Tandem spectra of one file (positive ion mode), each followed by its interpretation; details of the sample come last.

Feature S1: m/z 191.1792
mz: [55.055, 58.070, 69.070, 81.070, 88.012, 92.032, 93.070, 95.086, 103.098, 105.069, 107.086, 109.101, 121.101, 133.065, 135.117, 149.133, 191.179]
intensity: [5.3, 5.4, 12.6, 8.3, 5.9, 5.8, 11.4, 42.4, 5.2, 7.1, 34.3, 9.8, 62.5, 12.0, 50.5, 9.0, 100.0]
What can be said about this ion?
Ion formula C14H23+; adduct and structure open. Estimated probability 1.00. Retention 373 s.
Peak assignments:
  55.055 C4H7+
  69.070 C5H9+
  81.070 C6H9+
  93.070 C7H9+
  95.086 C7H11+
  105.069 C8H9+
  107.086 C8H11+
  109.101 C8H13+
  121.101 C9H13+
  135.117 C10H15+
  149.133 C11H17+
  191.179 precursor

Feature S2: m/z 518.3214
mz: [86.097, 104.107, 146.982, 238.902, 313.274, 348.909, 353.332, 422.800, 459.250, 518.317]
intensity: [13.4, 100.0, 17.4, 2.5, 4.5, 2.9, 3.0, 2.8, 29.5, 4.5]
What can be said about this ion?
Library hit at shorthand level: LPC 16:0 | C24H50NO7P | [M+Na]+. (lysophosphatidylcholine). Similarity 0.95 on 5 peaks. Retention 375 s.
Peak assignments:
  86.097 C5H12N+
  104.107 C5H14NO+
  146.982 C2H5NaO4P+
  313.274 C19H37O3+
  518.317 precursor

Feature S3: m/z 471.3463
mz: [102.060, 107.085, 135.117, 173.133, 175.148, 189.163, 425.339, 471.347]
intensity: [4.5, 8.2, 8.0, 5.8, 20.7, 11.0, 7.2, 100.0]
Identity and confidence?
Ion formula C30H47O4+; adduct and structure open. Estimated probability 1.00. Retention 377 s.
Chance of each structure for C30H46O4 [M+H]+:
  CC1(C)CCC2(C(=O)O)CCC3(C)C(C(=O)CC4C5(C)CCC(=O)C(C)(C)C5CCC43C)C2C1, p=0.10
  CC1(C)CCC2(OC=O)CCC3(C)C(C(=O)CC4C5(C)CCC(=O)C(C)(C)C5CCC43C)C2C1, p=0.06
  enoxolone, CC1(C(=O)O)CCC2(C)CCC3(C)C(=CC(=O)C4C5(C)CCC(O)C(C)(C)C5CCC43C)C2C1, p=0.05
  something else, p=0.79
Peak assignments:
  107.085 C8H11+
  135.117 C10H15+
  173.133 C13H17+
  175.148 C13H19+
  189.163 C14H21+
  471.347 precursor

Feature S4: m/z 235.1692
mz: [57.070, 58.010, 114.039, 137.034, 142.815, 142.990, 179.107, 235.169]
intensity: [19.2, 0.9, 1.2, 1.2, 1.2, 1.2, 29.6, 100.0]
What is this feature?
C15H23O2+; most likely C15H22O2 as [M+H]+. No structure assigned. Estimated probability 0.96. Retention 377 s.
Chance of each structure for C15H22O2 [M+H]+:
  3,5-Ditert-butyl-4-hydroxybenzaldehyde, CC(C)(C)c1cc(C=O)cc(C(C)(C)C)c1O, p=0.24
  3,5-Di-tert-butylsalicylaldehyde, CC(C)(C)c1cc(C=O)c(O)c(C(C)(C)C)c1, p=0.07
  something else, p=0.69
Peak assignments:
  57.070 C4H9+
  179.107 C11H15O2+
  235.169 precursor

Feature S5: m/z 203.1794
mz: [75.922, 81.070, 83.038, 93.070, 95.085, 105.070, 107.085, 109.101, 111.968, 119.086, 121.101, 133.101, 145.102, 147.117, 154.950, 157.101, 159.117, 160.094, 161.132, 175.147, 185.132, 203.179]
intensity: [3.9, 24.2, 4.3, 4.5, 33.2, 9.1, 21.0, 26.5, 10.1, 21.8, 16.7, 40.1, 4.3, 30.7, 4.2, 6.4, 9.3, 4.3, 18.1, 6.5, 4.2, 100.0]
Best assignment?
Ion formula C15H23+; adduct and structure open. Estimated probability 1.00. Retention 381 s.
Peak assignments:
  81.070 C6H9+
  93.070 C7H9+
  95.085 C7H11+
  105.070 C8H9+
  107.085 C8H11+
  109.101 C8H13+
  119.086 C9H11+
  121.101 C9H13+
  133.101 C10H13+
  145.102 C11H13+
  147.117 C11H15+
  159.117 C12H15+
  161.132 C12H17+
  203.179 precursor

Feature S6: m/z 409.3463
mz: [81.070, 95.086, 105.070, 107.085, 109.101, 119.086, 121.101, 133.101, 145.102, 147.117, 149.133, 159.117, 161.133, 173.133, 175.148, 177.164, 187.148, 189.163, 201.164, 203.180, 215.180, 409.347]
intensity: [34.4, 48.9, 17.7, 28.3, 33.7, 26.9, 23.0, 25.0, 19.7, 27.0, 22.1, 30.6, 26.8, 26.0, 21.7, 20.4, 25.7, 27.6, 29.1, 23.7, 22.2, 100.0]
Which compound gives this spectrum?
Ion formula C29H45O+; adduct and structure open. Estimated probability 1.00. Retention 383 s.
Peak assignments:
  81.070 C6H9+
  95.086 C7H11+
  105.070 C8H9+
  107.085 C8H11+
  109.101 C8H13+
  119.086 C9H11+
  121.101 C9H13+
  133.101 C10H13+
  145.102 C11H13+
  147.117 C11H15+
  149.133 C11H17+
  159.117 C12H15+
  161.133 C12H17+
  173.133 C13H17+
  175.148 C13H19+
  177.164 C13H21+
  187.148 C14H19+
  189.163 C14H21+
  201.164 C15H21+
  203.180 C15H23+
  215.180 C16H23+
  409.347 precursor

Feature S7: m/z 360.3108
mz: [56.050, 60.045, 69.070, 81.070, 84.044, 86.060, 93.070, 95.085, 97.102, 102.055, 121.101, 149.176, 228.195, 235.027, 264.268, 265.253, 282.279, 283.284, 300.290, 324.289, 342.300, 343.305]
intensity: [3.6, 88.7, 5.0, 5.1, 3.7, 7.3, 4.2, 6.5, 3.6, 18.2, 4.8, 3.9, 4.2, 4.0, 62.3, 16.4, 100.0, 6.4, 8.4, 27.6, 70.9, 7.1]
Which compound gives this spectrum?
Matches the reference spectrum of Cer 20:0;O3: C20H41NO4, ion [M+H]+. Class: ceramide. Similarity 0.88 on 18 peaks. Retention 384 s.
Peak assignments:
  56.050 C3H6N+
  60.045 C2H6NO+
  69.070 C5H9+
  81.070 C6H9+
  84.044 C4H6NO+
  86.060 C4H8NO+
  93.070 C7H9+
  95.085 C7H11+
  97.102 C7H13+
  102.055 C4H8NO2+
  121.101 C9H13+
  264.268 C18H34N+
  265.253 C18H33O+
  282.279 C18H36NO+
  300.290 C18H38NO2+
  324.289 C20H38NO2+
  342.300 C20H40NO3+

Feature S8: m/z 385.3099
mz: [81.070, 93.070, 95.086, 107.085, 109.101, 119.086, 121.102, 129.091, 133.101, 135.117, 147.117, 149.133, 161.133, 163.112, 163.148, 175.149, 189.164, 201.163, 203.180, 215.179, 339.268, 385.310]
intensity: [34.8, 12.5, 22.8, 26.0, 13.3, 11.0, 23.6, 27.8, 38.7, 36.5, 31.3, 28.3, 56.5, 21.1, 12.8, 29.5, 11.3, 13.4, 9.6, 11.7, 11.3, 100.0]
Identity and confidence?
Ion formula C26H41O2+; adduct and structure open. Likely class: Steroids and steroid derivatives. Estimated probability 1.00. Retention 384 s.
Peak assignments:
  81.070 C6H9+
  93.070 C7H9+
  95.086 C7H11+
  107.085 C8H11+
  109.101 C8H13+
  119.086 C9H11+
  121.102 C9H13+
  129.091 C7H13O2+
  133.101 C10H13+
  135.117 C10H15+
  147.117 C11H15+
  149.133 C11H17+
  161.133 C12H17+
  163.112 C11H15O+
  163.148 C12H19+
  175.149 C13H19+
  189.164 C14H21+
  201.163 C15H21+
  203.180 C15H23+
  215.179 C16H23+
  339.268 C24H35O+
  385.310 precursor

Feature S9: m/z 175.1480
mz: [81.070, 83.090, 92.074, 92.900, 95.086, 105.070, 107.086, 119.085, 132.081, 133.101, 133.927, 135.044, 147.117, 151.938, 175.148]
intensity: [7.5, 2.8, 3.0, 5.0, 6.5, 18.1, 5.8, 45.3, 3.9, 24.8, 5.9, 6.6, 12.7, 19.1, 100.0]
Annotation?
Ion formula C13H19+; adduct and structure open. Estimated probability 1.00. Retention 384 s.
Peak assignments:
  81.070 C6H9+
  95.086 C7H11+
  105.070 C8H9+
  107.086 C8H11+
  119.085 C9H11+
  133.101 C10H13+
  147.117 C11H15+
  175.148 precursor

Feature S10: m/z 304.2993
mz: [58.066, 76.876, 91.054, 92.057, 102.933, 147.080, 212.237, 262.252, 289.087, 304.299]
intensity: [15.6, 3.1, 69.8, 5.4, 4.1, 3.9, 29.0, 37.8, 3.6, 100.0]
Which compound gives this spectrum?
Benzododecinium, CCCCCCCCCCCC[N+](C)(C)Cc1ccccc1 or a close isomer (C21H38N, [M]+). Likely class: Benzene and substituted derivatives. Estimated probability 0.93. Retention 384 s.
Chance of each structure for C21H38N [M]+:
  Benzododecinium, CCCCCCCCCCCC[N+](C)(C)Cc1ccccc1, p=0.93
  something else, p=0.07
Peak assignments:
  58.066 C3H8N+
  91.054 C7H7+
  212.237 C14H30N+
  262.252 C18H32N+
  304.299 precursor

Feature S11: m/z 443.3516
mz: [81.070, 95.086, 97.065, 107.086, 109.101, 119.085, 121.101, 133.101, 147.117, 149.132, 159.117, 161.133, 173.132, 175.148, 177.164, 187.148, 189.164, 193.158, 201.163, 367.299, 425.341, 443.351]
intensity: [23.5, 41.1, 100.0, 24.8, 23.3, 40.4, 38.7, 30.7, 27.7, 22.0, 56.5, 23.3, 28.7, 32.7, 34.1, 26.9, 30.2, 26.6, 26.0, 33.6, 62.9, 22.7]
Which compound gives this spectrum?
Level 3: related to the [M+H]+ ion of 22-Hydoxy-2-hopen-1-one, CC(C)(O)C1CCC2(C)C1CCC1(C)C2CCC2C3(C)C(=O)C=CC(C)(C)C3CCC21C, with +O -CH2 (+1.9793 Da). Likely C29H46O3, observed as [M+H]+. The link is tentative. Retention 385 s.
Peak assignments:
  81.070 C6H9+
  95.086 C7H11+
  97.065 C6H9O+
  107.086 C8H11+
  109.101 C8H13+
  119.085 C9H11+
  121.101 C9H13+
  133.101 C10H13+
  147.117 C11H15+
  149.132 C11H17+
  159.117 C12H15+
  161.133 C12H17+
  173.132 C13H17+
  175.148 C13H19+
  177.164 C13H21+
  187.148 C14H19+
  189.164 C14H21+
  193.158 C13H21O+
  367.299 C26H39O+
  425.341 C29H45O2+
  443.351 precursor

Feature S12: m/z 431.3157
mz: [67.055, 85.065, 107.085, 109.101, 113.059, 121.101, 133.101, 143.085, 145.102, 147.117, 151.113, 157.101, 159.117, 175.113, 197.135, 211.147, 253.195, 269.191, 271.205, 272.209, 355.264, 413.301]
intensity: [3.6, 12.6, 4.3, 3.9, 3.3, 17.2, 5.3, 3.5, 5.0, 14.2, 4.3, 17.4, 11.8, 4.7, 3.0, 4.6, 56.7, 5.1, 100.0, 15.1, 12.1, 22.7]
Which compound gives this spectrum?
Ion formula C27H43O4+; adduct and structure open. Likely class: Steroids and steroid derivatives. Estimated probability 1.00. Retention 387 s.
Peak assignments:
  85.065 C5H9O+
  107.085 C8H11+
  121.101 C9H13+
  133.101 C10H13+
  145.102 C11H13+
  147.117 C11H15+
  151.113 C10H15O+
  157.101 C12H13+
  159.117 C12H15+
  253.195 C19H25+
  269.191 C19H25O+
  271.205 C19H27O+
  355.264 C24H35O2+

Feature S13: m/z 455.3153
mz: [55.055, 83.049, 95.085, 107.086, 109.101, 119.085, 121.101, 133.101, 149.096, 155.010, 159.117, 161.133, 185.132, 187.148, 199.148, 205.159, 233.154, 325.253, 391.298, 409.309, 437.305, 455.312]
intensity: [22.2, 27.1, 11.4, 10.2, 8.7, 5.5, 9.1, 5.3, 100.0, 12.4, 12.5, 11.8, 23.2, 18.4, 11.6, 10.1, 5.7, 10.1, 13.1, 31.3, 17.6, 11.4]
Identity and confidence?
Ion formula C29H43O4+; adduct and structure open. Estimated probability 0.97. Retention 387 s.
Peak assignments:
  55.055 C4H7+
  83.049 C5H7O+
  95.085 C7H11+
  107.086 C8H11+
  109.101 C8H13+
  119.085 C9H11+
  121.101 C9H13+
  133.101 C10H13+
  149.096 C10H13O+
  159.117 C12H15+
  161.133 C12H17+
  185.132 C14H17+
  187.148 C14H19+
  199.148 C15H19+
  205.159 C14H21O+
  233.154 C15H21O2+
  325.253 C23H33O+
  391.298 C28H39O+
  409.309 C28H41O2+
  437.305 C29H41O3+
  455.312 precursor

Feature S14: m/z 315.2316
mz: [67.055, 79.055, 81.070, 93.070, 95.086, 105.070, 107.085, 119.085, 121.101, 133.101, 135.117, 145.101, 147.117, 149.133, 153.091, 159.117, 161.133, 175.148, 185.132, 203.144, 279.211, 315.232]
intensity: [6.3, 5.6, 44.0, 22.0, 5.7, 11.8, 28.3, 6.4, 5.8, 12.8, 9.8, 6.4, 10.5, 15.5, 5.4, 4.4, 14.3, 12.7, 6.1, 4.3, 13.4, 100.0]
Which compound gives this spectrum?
Ion formula C21H31O2+; adduct and structure open. Likely class: Steroids and steroid derivatives. Estimated probability 1.00. Retention 389 s.
Peak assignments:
  67.055 C5H7+
  79.055 C6H7+
  81.070 C6H9+
  93.070 C7H9+
  95.086 C7H11+
  105.070 C8H9+
  107.085 C8H11+
  119.085 C9H11+
  121.101 C9H13+
  133.101 C10H13+
  135.117 C10H15+
  145.101 C11H13+
  147.117 C11H15+
  149.133 C11H17+
  153.091 C9H13O2+
  159.117 C12H15+
  161.133 C12H17+
  175.148 C13H19+
  185.132 C14H17+
  203.144 C14H19O+
  279.211 C21H27+
  315.232 precursor

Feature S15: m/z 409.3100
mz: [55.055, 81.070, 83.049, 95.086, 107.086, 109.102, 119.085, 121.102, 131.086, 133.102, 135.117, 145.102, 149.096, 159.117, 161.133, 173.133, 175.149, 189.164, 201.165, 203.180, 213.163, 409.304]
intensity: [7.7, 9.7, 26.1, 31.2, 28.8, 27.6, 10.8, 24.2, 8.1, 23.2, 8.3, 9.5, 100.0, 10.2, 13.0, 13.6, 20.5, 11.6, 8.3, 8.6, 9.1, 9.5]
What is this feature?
Tentative composition C28H41O2+. Estimated probability 0.75. Retention 389 s.
Peak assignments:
  55.055 C4H7+
  81.070 C6H9+
  83.049 C5H7O+
  95.086 C7H11+
  107.086 C8H11+
  109.102 C8H13+
  119.085 C9H11+
  121.102 C9H13+
  131.086 C10H11+
  133.102 C10H13+
  135.117 C10H15+
  145.102 C11H13+
  149.096 C10H13O+
  159.117 C12H15+
  161.133 C12H17+
  173.133 C13H17+
  175.149 C13H19+
  189.164 C14H21+
  201.165 C15H21+
  203.180 C15H23+
  213.163 C16H21+

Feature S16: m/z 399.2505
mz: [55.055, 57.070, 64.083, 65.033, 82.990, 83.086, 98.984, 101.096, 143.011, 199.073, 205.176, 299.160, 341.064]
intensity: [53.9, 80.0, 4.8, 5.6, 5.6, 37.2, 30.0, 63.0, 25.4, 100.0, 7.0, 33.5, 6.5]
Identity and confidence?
[M+H]+ of C18H39O7P: Tri(butoxyethyl)phosphate, CCCCOCCOP(=O)(OCCOCCCC)OCCOCCCC. Likely class: Organic phosphoric acids and derivatives. Estimated probability 0.97. Retention 391 s.
Chance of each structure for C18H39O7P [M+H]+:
  Tri(butoxyethyl)phosphate, CCCCOCCOP(=O)(OCCOCCCC)OCCOCCCC, p=0.97
  something else, p=0.03
Peak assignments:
  55.055 C4H7+
  57.070 C4H9+ (piece *CCCC)
  83.086 C6H11+
  98.984 H4O4P+
  101.096 C6H13O+ (piece *CCOCCCC)
  143.011 C2H8O5P+
  199.073 C6H16O5P+
  299.160 C12H28O6P+ (piece *OP(=O)(OCCOCCCC)OCCOCCCC)

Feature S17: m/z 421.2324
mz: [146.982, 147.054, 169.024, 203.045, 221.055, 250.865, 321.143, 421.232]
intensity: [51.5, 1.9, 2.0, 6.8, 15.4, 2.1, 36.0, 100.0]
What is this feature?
C18H39NaO7P+; most likely C18H39O7P as [M+Na]+. No structure assigned. Likely class: Organic phosphoric acids and derivatives. Estimated probability 1.00. Retention 393 s.
Chance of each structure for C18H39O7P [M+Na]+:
  Tri(butoxyethyl)phosphate, CCCCOCCOP(=O)(OCCOCCCC)OCCOCCCC, p=0.17
  something else, p=0.83
Peak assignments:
  146.982 C2H5NaO4P+
  203.045 C6H13NaO4P+
  221.055 C6H15NaO5P+
  321.143 C12H27NaO6P+
  421.232 precursor

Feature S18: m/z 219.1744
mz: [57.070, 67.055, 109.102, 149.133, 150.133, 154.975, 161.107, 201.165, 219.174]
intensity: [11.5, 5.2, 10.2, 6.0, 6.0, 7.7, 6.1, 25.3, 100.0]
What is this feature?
Ion formula C15H23O+; adduct and structure open. Estimated probability 0.98. Retention 394 s.
Chance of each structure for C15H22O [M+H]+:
  3-oxatetracyclo[11.3.0.02,4.07,9]hexadec-10-ene, C1=CC2CC2CCC2OC2C2CCCC2C1, p=0.09
  CC1CCC2C(C)(C)C3CC=C(C=O)C12C3, p=0.05
  something else, p=0.86
Peak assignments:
  57.070 C4H9+
  67.055 C5H7+
  109.102 C8H13+
  149.133 C11H17+
  201.165 C15H21+
  219.174 precursor

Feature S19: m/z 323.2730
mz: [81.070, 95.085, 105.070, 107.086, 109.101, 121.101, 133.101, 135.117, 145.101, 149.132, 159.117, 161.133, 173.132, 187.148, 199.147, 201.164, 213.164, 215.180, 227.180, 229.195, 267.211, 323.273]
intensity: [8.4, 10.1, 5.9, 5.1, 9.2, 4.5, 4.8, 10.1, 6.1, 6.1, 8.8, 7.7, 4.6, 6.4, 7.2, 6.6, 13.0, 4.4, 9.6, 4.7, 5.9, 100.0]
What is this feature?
Ion formula C24H35+; adduct and structure open. Estimated probability 0.94. Retention 396 s.
Peak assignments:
  81.070 C6H9+
  95.085 C7H11+
  105.070 C8H9+
  107.086 C8H11+
  109.101 C8H13+
  121.101 C9H13+
  133.101 C10H13+
  135.117 C10H15+
  145.101 C11H13+
  149.132 C11H17+
  159.117 C12H15+
  161.133 C12H17+
  173.132 C13H17+
  187.148 C14H19+
  199.147 C15H19+
  201.164 C15H21+
  213.164 C16H21+
  215.180 C16H23+
  227.180 C17H23+
  229.195 C17H25+
  267.211 C20H27+
  323.273 precursor

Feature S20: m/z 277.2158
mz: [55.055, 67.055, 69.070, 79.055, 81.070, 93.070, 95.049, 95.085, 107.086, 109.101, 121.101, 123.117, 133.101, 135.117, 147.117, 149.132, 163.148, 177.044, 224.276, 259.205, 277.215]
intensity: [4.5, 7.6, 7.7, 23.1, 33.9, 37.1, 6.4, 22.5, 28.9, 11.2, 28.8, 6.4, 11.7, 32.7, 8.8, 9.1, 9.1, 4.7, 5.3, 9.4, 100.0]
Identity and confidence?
Ion formula C18H29O2+; adduct and structure open. Likely class: Fatty Acyls. Estimated probability 1.00. Retention 396 s.
Peak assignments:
  55.055 C4H7+
  67.055 C5H7+
  69.070 C5H9+
  79.055 C6H7+
  81.070 C6H9+
  93.070 C7H9+
  95.049 C6H7O+
  95.085 C7H11+
  107.086 C8H11+
  109.101 C8H13+
  121.101 C9H13+
  123.117 C9H15+
  133.101 C10H13+
  135.117 C10H15+
  147.117 C11H15+
  149.132 C11H17+
  163.148 C12H19+
  259.205 C18H27O+
  277.215 precursor

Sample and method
Sample origin: Rattus
MS platform: Q Exactive
Preparation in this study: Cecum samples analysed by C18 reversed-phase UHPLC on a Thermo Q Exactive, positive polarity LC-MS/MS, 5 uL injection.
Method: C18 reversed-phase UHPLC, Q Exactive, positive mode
Material: cecum
Data set: SEED - Rat Cecum
